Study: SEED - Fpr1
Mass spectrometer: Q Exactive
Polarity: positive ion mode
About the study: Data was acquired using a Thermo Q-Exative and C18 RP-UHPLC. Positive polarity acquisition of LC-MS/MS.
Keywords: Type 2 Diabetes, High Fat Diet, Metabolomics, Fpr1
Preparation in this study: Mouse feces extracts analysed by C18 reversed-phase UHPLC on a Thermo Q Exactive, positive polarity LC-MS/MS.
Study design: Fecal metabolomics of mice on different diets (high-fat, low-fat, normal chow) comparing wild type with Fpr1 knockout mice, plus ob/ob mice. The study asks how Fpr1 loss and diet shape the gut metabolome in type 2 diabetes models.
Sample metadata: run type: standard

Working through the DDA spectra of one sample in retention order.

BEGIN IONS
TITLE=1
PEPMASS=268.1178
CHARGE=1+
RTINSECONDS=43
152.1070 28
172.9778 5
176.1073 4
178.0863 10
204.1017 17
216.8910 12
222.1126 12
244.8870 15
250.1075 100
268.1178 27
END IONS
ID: Likely formula C13H17NO5 ([M+H]+, ion C13H18NO5+).
Annotated peaks: 152.1070 = C9H14NO+ loss of C4H4O4; 176.1073 = C11H14NO+ loss of C2H4O4; 178.0863 = C10H12NO2+ loss of C3H6O3; 204.1017 = C12H14NO2+ loss of CH2O2 + H2O; 222.1126 = C12H16NO3+ loss of CH2O2; 250.1075 = C13H16NO4+ loss of H2O; 268.1178 = C13H18NO5+ (precursor)

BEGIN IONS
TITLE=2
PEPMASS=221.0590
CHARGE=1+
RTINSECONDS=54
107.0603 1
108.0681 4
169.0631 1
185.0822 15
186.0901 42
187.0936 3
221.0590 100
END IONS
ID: Likely formula C10H9ClN4 ([M+H]+, ion C10H10ClN4+).
Annotated peaks: 185.0822 = C10H9N4+ loss of HCl; 186.0901 = C10H10N4+•; 221.0590 = C10H10ClN4+ (precursor)
Chance of each structure for C10H9ClN4 [M+H]+: 4-N-(6-chloropyridazin-3-yl)benzene-1,4-diamine, Nc1ccc(Nc2ccc(Cl)nn2)cc1 (16%); 4-N-(5-chloropyrimidin-2-yl)benzene-1,4-diamine, Nc1ccc(Nc2ncc(Cl)cn2)cc1 (4%); Nc1ccc(Nc2nccc(Cl)n2)cc1 (in silico) (3%); something else (77%)

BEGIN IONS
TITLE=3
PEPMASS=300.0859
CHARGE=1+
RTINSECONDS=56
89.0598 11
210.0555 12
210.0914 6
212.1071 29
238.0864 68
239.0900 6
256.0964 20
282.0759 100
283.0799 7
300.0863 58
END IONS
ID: Likely formula C16H13NO5 ([M+H]+, ion C16H14NO5+).
Annotated peaks: 210.0555 = C13H8NO2+ loss of C3H6O3; 210.0914 = C14H12NO+ loss of C2H2O4; 212.1071 = C14H14NO+ loss of C2O4; 238.0864 = C15H12NO2+ loss of CH2O3; 256.0964 = C15H14NO3+ loss of CO2; 282.0759 = C16H12NO4+ loss of H2O; 300.0863 = C16H14NO5+ (precursor)

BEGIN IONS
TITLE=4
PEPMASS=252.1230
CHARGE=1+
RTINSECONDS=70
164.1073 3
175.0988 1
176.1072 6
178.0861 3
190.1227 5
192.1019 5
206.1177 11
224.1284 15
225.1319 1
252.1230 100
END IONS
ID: Likely formula C13H17NO4 ([M+H]+, ion C13H18NO4+).
Annotated peaks: 164.1073 = C10H14NO+ loss of C3H4O3; 176.1072 = C11H14NO+ loss of C2H4O3; 178.0861 = C10H12NO2+ loss of C3H6O2; 190.1227 = C12H16NO+ loss of CH2O3; 192.1019 = C11H14NO2+ loss of C2H4O2; 206.1177 = C12H16NO2+ loss of CH2O2; 224.1284 = C12H18NO3+ loss of CO; 252.1230 = C13H18NO4+ (precursor)

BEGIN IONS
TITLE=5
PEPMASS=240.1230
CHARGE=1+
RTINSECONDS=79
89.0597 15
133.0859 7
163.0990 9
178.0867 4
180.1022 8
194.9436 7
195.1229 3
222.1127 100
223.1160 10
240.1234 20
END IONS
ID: Likely formula C12H17NO4 ([M+H]+, ion C12H18NO4+).
Annotated peaks: 89.0597 = C4H9O2+ loss of C8H9NO2; 133.0859 = C6H13O3+ loss of C6H5NO; 180.1022 = C10H14NO2+ loss of C2H4O2; 222.1127 = C12H16NO3+ loss of H2O; 240.1234 = C12H18NO4+ (precursor)

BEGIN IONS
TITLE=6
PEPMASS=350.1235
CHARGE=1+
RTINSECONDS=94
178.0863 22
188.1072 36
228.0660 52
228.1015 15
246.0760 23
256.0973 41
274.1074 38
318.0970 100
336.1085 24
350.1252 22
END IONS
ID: Likely formula C17H19NO7 ([M+H]+, ion C17H20NO7+).
Annotated peaks: 178.0863 = C10H12NO2+ loss of C7H8O5; 188.1072 = C12H14NO+ loss of C5H6O6; 228.0660 = C13H10NO3+ loss of C4H10O4; 228.1015 = C14H14NO2+ loss of C3H6O5; 246.0760 = C13H12NO4+ loss of C4H8O3; 256.0973 = C15H14NO3+ loss of C2H6O4; 274.1074 = C15H16NO4+ loss of C2H4O3; 318.0970 = C16H16NO6+ loss of CH4O; 336.1085 = C16H18NO7+ loss of CH2; 350.1252 = C17H20NO7+ (precursor)

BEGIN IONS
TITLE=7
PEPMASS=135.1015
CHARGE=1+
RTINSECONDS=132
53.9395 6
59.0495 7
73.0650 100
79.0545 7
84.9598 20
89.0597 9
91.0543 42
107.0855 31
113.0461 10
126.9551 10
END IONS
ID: Likely formula C6H14O3 ([M+H]+, ion C6H15O3+).
Annotated peaks: 59.0495 = C3H7O+ loss of C3H8O2; 73.0650 = C4H9O+ loss of C2H6O2; 89.0597 = C4H9O2+ loss of C2H6O
Chance of each structure for C6H14O3 [M+H]+: 2-(2-Ethoxyethoxy)ethanol, CCOCCOCCO (60%); something else (40%)

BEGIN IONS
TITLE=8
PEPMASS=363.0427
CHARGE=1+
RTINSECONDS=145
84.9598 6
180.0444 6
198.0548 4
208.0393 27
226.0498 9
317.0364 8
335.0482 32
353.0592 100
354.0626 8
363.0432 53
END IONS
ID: Not annotated.

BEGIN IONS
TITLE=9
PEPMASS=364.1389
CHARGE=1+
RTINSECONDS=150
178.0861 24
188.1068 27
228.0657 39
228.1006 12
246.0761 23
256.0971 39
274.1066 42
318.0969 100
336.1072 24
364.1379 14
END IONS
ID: Likely formula C18H21NO7 ([M+H]+, ion C18H22NO7+).
Annotated peaks: 178.0861 = C10H12NO2+ loss of C8H10O5; 188.1068 = C12H14NO+ loss of C6H8O6; 228.0657 = C13H10NO3+ loss of C5H12O4; 228.1006 = C14H14NO2+ loss of C4H8O5; 246.0761 = C13H12NO4+ loss of C5H10O3; 256.0971 = C15H14NO3+ loss of C3H8O4; 274.1066 = C15H16NO4+ loss of C3H6O3; 318.0969 = C16H16NO6+ loss of C2H6O; 336.1072 = C16H18NO7+ loss of C2H4; 364.1379 = C18H22NO7+ (precursor)

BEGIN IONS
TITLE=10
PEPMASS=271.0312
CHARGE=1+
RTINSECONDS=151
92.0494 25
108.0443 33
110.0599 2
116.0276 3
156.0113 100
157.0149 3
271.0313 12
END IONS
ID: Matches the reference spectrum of sulfamethizole. Formula C9H10N4O2S2, ion [M+H]+, structure c1(NS(=O)(=O)c2ccc(N)cc2)nnc(C)s1. A positional isomer or stereoisomer could give the same spectrum.
Annotated peaks: 92.0494 = C6H6N+ (*c1ccc(N)cc1); 108.0443 = C6H6NO+ loss of C3H5N3OS2; 110.0599 = C6H8NO+ loss of C3H3N3OS2; 116.0276 = C3H6N3S+ loss of C6H5NO2S; 156.0113 = C6H6NO2S+ (*S(=O)(=O)c1ccc(N)cc1); 271.0313 = C9H11N4O2S2+ (precursor)

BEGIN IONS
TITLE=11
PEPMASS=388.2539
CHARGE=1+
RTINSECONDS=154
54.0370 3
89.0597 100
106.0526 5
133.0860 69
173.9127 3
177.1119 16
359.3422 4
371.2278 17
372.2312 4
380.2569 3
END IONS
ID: [M+NH4]+ of C16H34O9: Octaethylene glycol, OCCOCCOCCOCCOCCOCCOCCOCCO, or an isomer much like it.
Annotated peaks: 89.0597 = C4H9O2+; 133.0860 = C6H13O3+; 177.1119 = C8H17O4+; 371.2278 = C16H35O9+ loss of NH3
Chance of each structure for C16H34O9 [M+NH4]+: Octaethylene glycol, OCCOCCOCCOCCOCCOCCOCCOCCO (45%); something else (55%)

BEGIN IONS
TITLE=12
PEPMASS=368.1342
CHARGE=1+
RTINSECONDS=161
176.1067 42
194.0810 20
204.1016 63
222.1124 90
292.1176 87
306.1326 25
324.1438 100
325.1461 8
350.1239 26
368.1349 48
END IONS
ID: Likely formula C17H21NO8 ([M+H]+, ion C17H22NO8+).
Annotated peaks: 176.1067 = C11H14NO+ loss of C6H8O7; 194.0810 = C10H12NO3+ loss of C7H10O5; 204.1016 = C12H14NO2+ loss of C5H8O6; 222.1124 = C12H16NO3+ loss of C5H6O5; 292.1176 = C15H18NO5+ loss of C2H4O3; 306.1326 = C16H20NO5+ loss of CH2O3; 324.1438 = C16H22NO6+ loss of CO2; 350.1239 = C17H20NO7+ loss of H2O; 368.1349 = C17H22NO8+ (precursor)
